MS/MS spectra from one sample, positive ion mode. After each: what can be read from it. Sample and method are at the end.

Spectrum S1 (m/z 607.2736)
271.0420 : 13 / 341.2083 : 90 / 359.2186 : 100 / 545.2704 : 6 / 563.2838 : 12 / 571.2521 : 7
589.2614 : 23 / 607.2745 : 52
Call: Ion C29H44NaO12+, likely [M+Na]+ of C29H44O12; structure open. It comes off at 6.1 min.
Assigned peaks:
  271.0420 = C9H12NaO8+
  341.2083 = C20H30NaO3+
  359.2186 = C20H32NaO4+
  545.2704 = C28H42NaO9+ loss of CH2O3
  563.2838 = C28H44NaO10+ loss of CO2
  589.2614 = C29H42NaO11+ loss of H2O
  607.2745 = C29H44NaO12+ precursor

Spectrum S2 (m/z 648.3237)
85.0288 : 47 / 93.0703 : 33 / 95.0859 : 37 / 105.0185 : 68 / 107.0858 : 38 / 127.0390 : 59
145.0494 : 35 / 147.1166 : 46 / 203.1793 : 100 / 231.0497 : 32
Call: Ion C30H50NO14+, likely [M+NH4]+ of C30H46O14; structure open. It comes off at 6.3 min.
Assigned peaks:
  85.0288 = C4H5O2+
  93.0703 = C7H9+
  95.0859 = C7H11+
  105.0185 = C3H5O4+
  107.0858 = C8H11+
  127.0390 = C6H7O3+
  145.0494 = C6H9O4+
  147.1166 = C11H15+
  203.1793 = C15H23+
  231.0497 = C9H11O7+

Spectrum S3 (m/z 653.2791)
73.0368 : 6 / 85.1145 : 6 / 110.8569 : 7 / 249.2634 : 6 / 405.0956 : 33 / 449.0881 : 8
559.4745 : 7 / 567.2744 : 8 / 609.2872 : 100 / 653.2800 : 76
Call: Ion C30H46NaO14+, likely [M+Na]+ of C30H46O14; structure open. Another ion of the same compound would help confirm this. It comes off at 6.3 min.
Assigned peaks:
  609.2872 = C29H46NaO12+ loss of CO2
  653.2800 = C30H46NaO14+ precursor

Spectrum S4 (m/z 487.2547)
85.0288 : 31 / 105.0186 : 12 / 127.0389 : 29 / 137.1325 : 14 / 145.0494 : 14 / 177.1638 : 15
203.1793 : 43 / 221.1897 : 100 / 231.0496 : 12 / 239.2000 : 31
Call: Ion C24H39O10+, likely [M+H]+ of C24H38O10; structure open. It comes off at 6.5 min.
Assigned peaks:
  85.0288 = C4H5O2+
  105.0186 = C3H5O4+
  127.0389 = C6H7O3+
  137.1325 = C10H17+
  145.0494 = C6H9O4+
  177.1638 = C13H21+
  203.1793 = C15H23+
  221.1897 = C15H25O+
  231.0496 = C9H11O7+
  239.2000 = C15H27O2+

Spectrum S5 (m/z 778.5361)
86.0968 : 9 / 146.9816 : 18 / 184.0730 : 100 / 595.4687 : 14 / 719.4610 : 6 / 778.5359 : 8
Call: The ion is C42H78NNaO8P+. Class: Glycerophospholipids. It comes off at 7.7 min.
Assigned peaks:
  86.0968 = C5H12N+
  146.9816 = C2H5NaO4P+
  719.4610 = C39H69NaO8P+ loss of C3H9N
  778.5359 = C42H78NNaO8P+ precursor

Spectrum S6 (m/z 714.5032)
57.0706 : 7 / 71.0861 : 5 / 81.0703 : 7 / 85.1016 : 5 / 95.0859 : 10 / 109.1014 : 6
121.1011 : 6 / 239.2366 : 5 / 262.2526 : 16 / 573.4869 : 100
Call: Ion C39H73NO8P+, likely [M+H]+ of C39H72NO8P; structure open. Class: Glycerophospholipids. It comes off at 8.3 min.
Assigned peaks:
  57.0706 = C4H9+
  71.0861 = C5H11+
  81.0703 = C6H9+
  85.1016 = C6H13+
  95.0859 = C7H11+
  109.1014 = C8H13+
  121.1011 = C9H13+
  239.2366 = C16H31O+
  262.2526 = C18H32N+
  573.4869 = C37H65O4+

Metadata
Source: Hemerocallis
MS platform: Orbitrap Fusion
Sample: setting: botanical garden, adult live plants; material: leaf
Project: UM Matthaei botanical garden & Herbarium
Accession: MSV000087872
